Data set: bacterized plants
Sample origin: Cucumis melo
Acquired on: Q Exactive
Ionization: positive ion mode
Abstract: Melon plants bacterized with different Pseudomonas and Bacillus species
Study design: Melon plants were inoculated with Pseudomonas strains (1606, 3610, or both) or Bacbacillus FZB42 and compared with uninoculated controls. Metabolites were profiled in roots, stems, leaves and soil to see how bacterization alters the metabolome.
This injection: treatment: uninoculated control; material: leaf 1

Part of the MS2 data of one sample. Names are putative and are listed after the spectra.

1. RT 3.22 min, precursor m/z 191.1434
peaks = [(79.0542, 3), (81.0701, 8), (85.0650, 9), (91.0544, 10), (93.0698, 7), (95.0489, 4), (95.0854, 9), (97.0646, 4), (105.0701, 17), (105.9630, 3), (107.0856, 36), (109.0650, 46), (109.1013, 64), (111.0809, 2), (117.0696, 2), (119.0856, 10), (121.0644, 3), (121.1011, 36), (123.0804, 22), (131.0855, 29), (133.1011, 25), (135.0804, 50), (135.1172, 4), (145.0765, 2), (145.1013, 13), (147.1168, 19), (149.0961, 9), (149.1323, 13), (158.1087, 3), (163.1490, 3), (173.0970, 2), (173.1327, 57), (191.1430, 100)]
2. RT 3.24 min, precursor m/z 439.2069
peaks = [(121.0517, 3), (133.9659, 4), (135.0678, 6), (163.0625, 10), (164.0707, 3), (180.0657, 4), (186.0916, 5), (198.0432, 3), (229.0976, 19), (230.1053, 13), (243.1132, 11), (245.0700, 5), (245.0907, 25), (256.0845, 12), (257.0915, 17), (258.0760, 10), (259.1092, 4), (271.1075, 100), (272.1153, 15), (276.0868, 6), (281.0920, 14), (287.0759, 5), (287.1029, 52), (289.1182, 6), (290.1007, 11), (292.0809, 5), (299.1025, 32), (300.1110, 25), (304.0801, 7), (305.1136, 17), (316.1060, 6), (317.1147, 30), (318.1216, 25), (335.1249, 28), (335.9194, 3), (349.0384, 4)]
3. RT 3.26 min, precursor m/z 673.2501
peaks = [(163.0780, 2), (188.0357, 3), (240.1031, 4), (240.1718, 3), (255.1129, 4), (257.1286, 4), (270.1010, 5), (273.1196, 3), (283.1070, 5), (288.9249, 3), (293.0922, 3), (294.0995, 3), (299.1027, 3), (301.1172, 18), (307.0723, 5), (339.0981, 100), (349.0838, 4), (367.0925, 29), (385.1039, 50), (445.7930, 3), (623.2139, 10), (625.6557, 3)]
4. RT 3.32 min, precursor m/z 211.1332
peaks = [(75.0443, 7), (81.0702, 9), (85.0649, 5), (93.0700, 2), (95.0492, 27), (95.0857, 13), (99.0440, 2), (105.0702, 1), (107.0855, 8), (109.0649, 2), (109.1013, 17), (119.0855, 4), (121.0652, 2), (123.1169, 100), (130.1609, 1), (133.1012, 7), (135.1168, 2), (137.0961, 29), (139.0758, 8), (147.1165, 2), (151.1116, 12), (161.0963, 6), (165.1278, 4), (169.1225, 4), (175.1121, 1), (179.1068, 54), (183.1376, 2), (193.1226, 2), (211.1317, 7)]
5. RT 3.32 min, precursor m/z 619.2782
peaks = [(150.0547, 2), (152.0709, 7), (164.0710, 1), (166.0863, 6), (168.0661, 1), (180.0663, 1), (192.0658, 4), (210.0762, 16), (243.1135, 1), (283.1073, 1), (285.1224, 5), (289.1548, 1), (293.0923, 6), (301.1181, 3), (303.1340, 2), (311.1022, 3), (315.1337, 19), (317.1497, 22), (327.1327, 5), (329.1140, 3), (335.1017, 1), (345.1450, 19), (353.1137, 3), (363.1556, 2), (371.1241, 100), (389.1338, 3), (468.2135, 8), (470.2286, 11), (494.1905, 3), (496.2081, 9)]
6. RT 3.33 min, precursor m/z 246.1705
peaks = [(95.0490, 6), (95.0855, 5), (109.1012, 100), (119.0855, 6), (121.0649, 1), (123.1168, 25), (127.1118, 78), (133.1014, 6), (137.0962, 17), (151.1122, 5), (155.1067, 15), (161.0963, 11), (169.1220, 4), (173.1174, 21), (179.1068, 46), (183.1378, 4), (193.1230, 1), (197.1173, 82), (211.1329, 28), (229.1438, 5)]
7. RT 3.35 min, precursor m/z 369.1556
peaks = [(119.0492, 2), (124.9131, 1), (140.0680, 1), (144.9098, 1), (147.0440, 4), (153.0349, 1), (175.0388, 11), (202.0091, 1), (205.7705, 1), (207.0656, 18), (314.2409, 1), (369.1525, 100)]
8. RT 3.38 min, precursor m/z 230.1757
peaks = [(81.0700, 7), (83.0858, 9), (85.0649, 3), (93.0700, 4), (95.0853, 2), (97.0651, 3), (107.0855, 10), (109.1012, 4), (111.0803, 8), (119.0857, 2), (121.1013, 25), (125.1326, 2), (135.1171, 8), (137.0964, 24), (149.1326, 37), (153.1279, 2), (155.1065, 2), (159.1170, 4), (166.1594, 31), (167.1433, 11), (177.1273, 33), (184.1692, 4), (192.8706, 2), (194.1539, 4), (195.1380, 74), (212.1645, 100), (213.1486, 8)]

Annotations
1 (191.1434): Ion formula C13H19O+; adduct and structure open.
Assigned peaks: 79.0542 C6H7+ | 81.0701 C6H9+ | 85.0650 C5H9O+ | 91.0544 C7H7+ | 93.0698 C7H9+ loss of C6H10O | 95.0489 C6H7O+ loss of C7H12 | 95.0854 C7H11+ loss of C6H8O | 97.0646 C6H9O+ loss of C7H10 | 105.0701 C8H9+ loss of C5H10O | 107.0856 C8H11+ loss of C5H8O | 109.0650 C7H9O+ loss of C6H10 | 109.1013 C8H13+ loss of C5H6O | 119.0856 C9H11+ loss of C4H8O | 121.0644 C8H9O+ loss of C5H10 | 121.1011 C9H13+ loss of C4H6O | 123.0804 C8H11O+ loss of C5H8 | 131.0855 C10H11+ loss of C3H8O | 133.1011 C10H13+ loss of C3H6O | 135.0804 C9H11O+ loss of C4H8 | 135.1172 C10H15+ loss of C3H4O | 145.1013 C11H13+ loss of C2H6O | 147.1168 C11H15+ loss of C2H4O | 149.0961 C10H13O+ loss of C3H6 | 149.1323 C11H17+ loss of C2H2O | 163.1490 C12H19+ loss of CO | 173.1327 C13H17+ loss of H2O | 191.1430 C13H19O+ (precursor)
2 (439.2069): No annotation.
3 (673.2501): Ion C35H37N4O10+, likely [M+H]+ of C35H36N4O10; structure open. Likely class: Tetrapyrroles and derivatives.
Assigned peaks: 283.1070 C16H15N2O3+ | 301.1172 C16H17N2O4+ | 307.0723 C17H11N2O4+ | 339.0981 C18H15N2O5+ | 349.0838 C19H13N2O5+ | 367.0925 C19H15N2O6+ | 385.1039 C19H17N2O7+ | 623.2139 C34H31N4O8+ loss of CH6O2
4 (211.1332): Ion formula C12H19O3+; adduct and structure open. May be an in-source fragment of 6.
Assigned peaks: 75.0443 C3H7O2+ | 81.0702 C6H9+ | 85.0649 C5H9O+ | 95.0492 C6H7O+ | 95.0857 C7H11+ | 107.0855 C8H11+ | 109.1013 C8H13+ | 119.0855 C9H11+ loss of C3H8O3 | 123.1169 C9H15+ loss of C3H4O3 | 133.1012 C10H13+ loss of C2H6O3 | 137.0961 C9H13O+ loss of C3H6O2 | 139.0758 C8H11O2+ loss of C4H8O | 151.1116 C10H15O+ loss of C2H4O2 | 161.0963 C11H13O+ loss of CH6O2 | 179.1068 C11H15O2+ loss of CH4O | 211.1317 C12H19O3+ (precursor)
5 (619.2782): Not annotated.
6 (246.1705): Ion formula C12H24NO4+; adduct and structure open. Likely class: Keto acids and derivatives.
Assigned peaks: 95.0490 C6H7O+ | 95.0855 C7H11+ | 109.1012 C8H13+ | 119.0855 C9H11+ | 123.1168 C9H15+ | 127.1118 C8H15O+ | 133.1014 C10H13+ | 137.0962 C9H13O+ | 151.1122 C10H15O+ loss of C2H9NO3 | 155.1067 C9H15O2+ loss of C3H9NO2 | 161.0963 C11H13O+ loss of CH11NO3 | 173.1174 C9H17O3+ loss of C3H7NO | 179.1068 C11H15O2+ loss of CH9NO2 | 197.1173 C11H17O3+ loss of CH7NO | 211.1329 C12H19O3+ loss of H2O + NH3 | 229.1438 C12H21O4+ loss of NH3
7 (369.1556): Not annotated.
8 (230.1757): Ion formula C12H24NO3+; adduct and structure open.
Assigned peaks: 81.0700 C6H9+ | 83.0858 C6H11+ | 93.0700 C7H9+ | 107.0855 C8H11+ | 109.1012 C8H13+ | 111.0803 C7H11O+ | 121.1013 C9H13+ | 135.1171 C10H15+ loss of C2H9NO3 | 137.0964 C9H13O+ loss of C3H11NO2 | 149.1326 C11H17+ loss of CH7NO3 | 159.1170 C12H15+ loss of H9NO3 | 166.1594 C11H20N+ loss of CH2O2 + H2O | 167.1433 C11H19O+ loss of CH5NO2 | 177.1273 C12H17O+ loss of 2 H2O + NH3 | 184.1692 C11H22NO+ loss of CH2O2 | 195.1380 C12H19O2+ loss of H2O + NH3 | 212.1645 C12H22NO2+ loss of H2O | 213.1486 C12H21O3+ loss of NH3
